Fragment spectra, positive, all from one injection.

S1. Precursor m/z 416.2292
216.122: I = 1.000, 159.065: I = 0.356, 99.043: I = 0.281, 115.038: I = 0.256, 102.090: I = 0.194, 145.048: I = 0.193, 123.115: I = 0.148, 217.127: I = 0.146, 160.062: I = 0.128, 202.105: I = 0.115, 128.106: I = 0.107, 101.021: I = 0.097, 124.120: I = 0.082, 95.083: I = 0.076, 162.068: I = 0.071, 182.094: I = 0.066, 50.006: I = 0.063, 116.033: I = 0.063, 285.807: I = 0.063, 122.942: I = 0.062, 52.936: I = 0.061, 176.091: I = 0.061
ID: Ion C20H34NO8+, likely [M+H]+ of C20H33NO8; structure open. (p = 0.93). It comes off at 3.2 min.
Annotated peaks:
- 95.083 C7H11+
- 99.043 C5H7O2+
- 101.021 C4H5O3+
- 102.090 C5H12NO+
- 115.038 C5H7O3+
- 116.033 C4H6NO3+
- 123.115 C9H15+
- 128.106 C7H14NO+
- 145.048 C6H9O4+
- 159.065 C7H11O4+
- 176.091 C7H14NO4+
- 202.105 C9H16NO4+
- 216.122 C10H18NO4+
Candidates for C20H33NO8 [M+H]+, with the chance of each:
- 0.17 COC(=O)CCC(=O)OCCN1C(C)(C)CC(OC(=O)CCC(=O)O)CC1(C)C (in silico)
- 0.83 none of these

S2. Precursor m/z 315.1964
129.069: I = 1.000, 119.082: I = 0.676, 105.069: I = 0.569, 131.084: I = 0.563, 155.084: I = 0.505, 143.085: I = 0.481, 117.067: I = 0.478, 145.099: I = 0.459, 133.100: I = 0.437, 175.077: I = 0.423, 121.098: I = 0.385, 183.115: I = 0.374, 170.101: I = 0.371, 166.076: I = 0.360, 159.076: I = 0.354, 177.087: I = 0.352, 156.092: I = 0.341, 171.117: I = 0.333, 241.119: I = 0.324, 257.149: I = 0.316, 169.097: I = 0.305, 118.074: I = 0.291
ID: Ion formula C20H27O3+; adduct and structure open. (p = 0.99). It comes off at 4.0 min.
Annotated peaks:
- 105.069 C8H9+
- 129.069 C10H9+
- 131.084 C10H11+
- 133.100 C10H13+
- 143.085 C11H11+
- 155.084 C12H11+
- 171.117 C13H15+
- 183.115 C14H15+
- 241.119 C16H17O2+ (C4H10O lost)

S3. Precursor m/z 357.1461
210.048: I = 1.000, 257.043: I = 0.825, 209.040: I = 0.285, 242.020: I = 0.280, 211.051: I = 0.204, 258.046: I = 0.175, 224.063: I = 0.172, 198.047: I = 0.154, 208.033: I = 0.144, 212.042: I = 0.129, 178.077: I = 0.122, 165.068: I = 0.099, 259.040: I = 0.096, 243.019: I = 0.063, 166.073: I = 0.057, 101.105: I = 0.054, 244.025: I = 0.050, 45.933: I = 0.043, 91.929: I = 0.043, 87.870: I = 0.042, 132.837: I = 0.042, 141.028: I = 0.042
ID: [M+H]+ of C20H24N2S2: Methiothepin, CSc1ccc2c(c1)C(N1CCN(C)CC1)Cc1ccccc1S2. (p = 0.94). It comes off at 4.5 min.
Annotated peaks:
- 101.105 C5H13N2+
- 165.068 C13H9+
- 166.073 C6H16NS2+
- 209.040 C14H9S+
- 257.043 C15H13S2+
Candidates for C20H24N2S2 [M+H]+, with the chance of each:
- 0.94 Methiothepin, CSc1ccc2c(c1)C(N1CCN(C)CC1)Cc1ccccc1S2
- 0.06 none of these

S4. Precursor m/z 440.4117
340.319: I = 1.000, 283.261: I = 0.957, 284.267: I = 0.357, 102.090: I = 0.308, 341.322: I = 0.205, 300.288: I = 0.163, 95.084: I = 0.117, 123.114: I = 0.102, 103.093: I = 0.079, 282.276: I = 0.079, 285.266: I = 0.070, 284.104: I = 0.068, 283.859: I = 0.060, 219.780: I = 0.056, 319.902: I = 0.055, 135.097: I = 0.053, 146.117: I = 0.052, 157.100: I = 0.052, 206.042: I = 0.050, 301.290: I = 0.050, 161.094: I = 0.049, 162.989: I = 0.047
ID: Ion C27H54NO3+, likely [M+H]+ of C27H53NO3; structure open. (p = 0.92). It comes off at 6.0 min.
Annotated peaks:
- 95.084 C7H11+
- 102.090 C5H12NO+
- 146.117 C7H16NO2+
- 157.100 C12H13+
- 161.094 C11H13O+
- 282.276 C18H36NO+
- 283.261 C18H35O2+
- 300.288 C18H38NO2+
- 340.319 C21H42NO2+
Candidates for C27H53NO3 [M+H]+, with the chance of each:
- 0.21 CCCCCCCCCCCCCCCC(=O)OCCN1C(C)(C)CC(O)CC1(C)C (in silico)
- 0.79 none of these

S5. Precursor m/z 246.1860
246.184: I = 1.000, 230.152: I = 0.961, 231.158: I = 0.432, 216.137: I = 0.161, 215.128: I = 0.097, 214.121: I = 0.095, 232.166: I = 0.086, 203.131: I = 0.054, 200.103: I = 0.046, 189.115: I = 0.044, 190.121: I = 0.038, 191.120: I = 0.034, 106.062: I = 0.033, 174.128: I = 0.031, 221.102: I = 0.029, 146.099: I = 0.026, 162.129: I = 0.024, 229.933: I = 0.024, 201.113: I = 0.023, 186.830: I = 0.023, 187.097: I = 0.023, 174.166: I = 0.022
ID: Ion C16H24NO+, likely [M+H]+ of C16H23NO; structure open. (p = 0.91). It comes off at 6.5 min.
Annotated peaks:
- 216.137 C14H18NO+ (C2H6 lost)
- 230.152 C15H20NO+ (CH4 lost)
- 246.184 precursor
Candidates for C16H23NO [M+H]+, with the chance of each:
- 0.33 5,7-ditert-butyl-2-methyl-1,3-benzoxazole, Cc1nc2cc(C(C)(C)C)cc(C(C)(C)C)c2o1
- 0.04 6,8-ditert-butyl-2H-pyrano[2,3-c]pyridine, CC(C)(C)c1cc2c(c(C(C)(C)C)n1)OCC=C2
- 0.63 none of these

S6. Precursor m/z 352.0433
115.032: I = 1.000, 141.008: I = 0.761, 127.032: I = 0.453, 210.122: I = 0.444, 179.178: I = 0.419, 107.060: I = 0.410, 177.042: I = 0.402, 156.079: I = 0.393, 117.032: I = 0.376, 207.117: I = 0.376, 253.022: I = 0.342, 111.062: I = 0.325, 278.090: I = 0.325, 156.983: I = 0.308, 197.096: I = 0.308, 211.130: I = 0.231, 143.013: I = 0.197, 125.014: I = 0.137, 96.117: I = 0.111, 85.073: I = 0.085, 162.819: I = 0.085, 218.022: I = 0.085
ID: Meloxicam, Cc1cnc(NC(=O)C2=C(O)c3ccccc3S(=O)(=O)N2C)s1 or a close isomer (C14H13N3O4S2, [M+H]+). (p = 1.00). It comes off at 6.9 min.
Annotated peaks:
- 107.060 C6H7N2+
- 115.032 C4H7N2S+
- 127.032 C5H7N2S+
- 156.079 C11H10N+
- 218.022 C6H8N3O4S+
Candidates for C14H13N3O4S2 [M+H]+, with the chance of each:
- 0.52 Meloxicam, Cc1cnc(NC(=O)C2=C(O)c3ccccc3S(=O)(=O)N2C)s1
- 0.48 none of these

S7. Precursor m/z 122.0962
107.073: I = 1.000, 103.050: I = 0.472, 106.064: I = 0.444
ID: Ion C8H12N+, likely [M+H]+ of C8H11N; structure open. (p = 0.93). It comes off at 7.6 min.
Annotated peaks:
- 106.064 C7H8N+ (CH4 lost)
Candidates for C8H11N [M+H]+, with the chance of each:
- 0.13 2,4,6-Trimethylpyridine, Cc1cc(C)nc(C)c1
- 0.06 N,N-Dimethylaniline, CN(C)c1ccccc1
- 0.81 none of these

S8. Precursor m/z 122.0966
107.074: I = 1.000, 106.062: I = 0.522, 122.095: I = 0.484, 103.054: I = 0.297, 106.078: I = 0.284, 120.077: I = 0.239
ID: Ion C8H12N+, likely [M+H]+ of C8H11N; structure open. (p = 0.98). It comes off at 8.2 min.
Candidates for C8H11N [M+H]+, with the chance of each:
- 0.49 N,N-Dimethylaniline, CN(C)c1ccccc1
- 0.11 2,4-Dimethylaniline, Cc1ccc(N)c(C)c1
- 0.09 3,4-Dimethylaniline, Cc1ccc(N)cc1C
- 0.31 none of these

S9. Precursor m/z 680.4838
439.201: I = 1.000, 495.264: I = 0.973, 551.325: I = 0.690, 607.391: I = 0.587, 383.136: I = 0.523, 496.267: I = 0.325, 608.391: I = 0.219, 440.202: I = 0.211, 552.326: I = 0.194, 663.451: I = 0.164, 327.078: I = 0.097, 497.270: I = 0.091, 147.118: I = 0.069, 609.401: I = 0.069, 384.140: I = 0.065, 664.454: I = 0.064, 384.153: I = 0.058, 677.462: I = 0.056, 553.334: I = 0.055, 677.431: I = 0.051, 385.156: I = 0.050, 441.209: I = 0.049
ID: Ion formula C42H67NO4P+; adduct and structure open. (p = 0.94). It comes off at 8.5 min.
Annotated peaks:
- 147.118 C11H15+
- 383.136 C22H24O4P+
- 385.156 C22H26O4P+
- 439.201 C26H32O4P+
- 495.264 C30H40O4P+
- 551.325 C34H48O4P+
- 607.391 C38H56O4P+ (C4H11N lost)
- 608.391 C37H55NO4P+ (C5H12 lost)
- 609.401 C38H58O4P+ (C4H9N lost)
- 663.451 C42H64O4P+ (NH3 lost)

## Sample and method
MS platform: maXis
Preparation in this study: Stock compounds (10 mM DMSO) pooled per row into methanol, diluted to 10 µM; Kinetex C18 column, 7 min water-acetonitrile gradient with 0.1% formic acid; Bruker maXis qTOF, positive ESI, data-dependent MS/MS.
Dose: 10 µM
Run type: standard
Extract: methanol
Data set: NIH Pharmacologically Active Library
MassIVE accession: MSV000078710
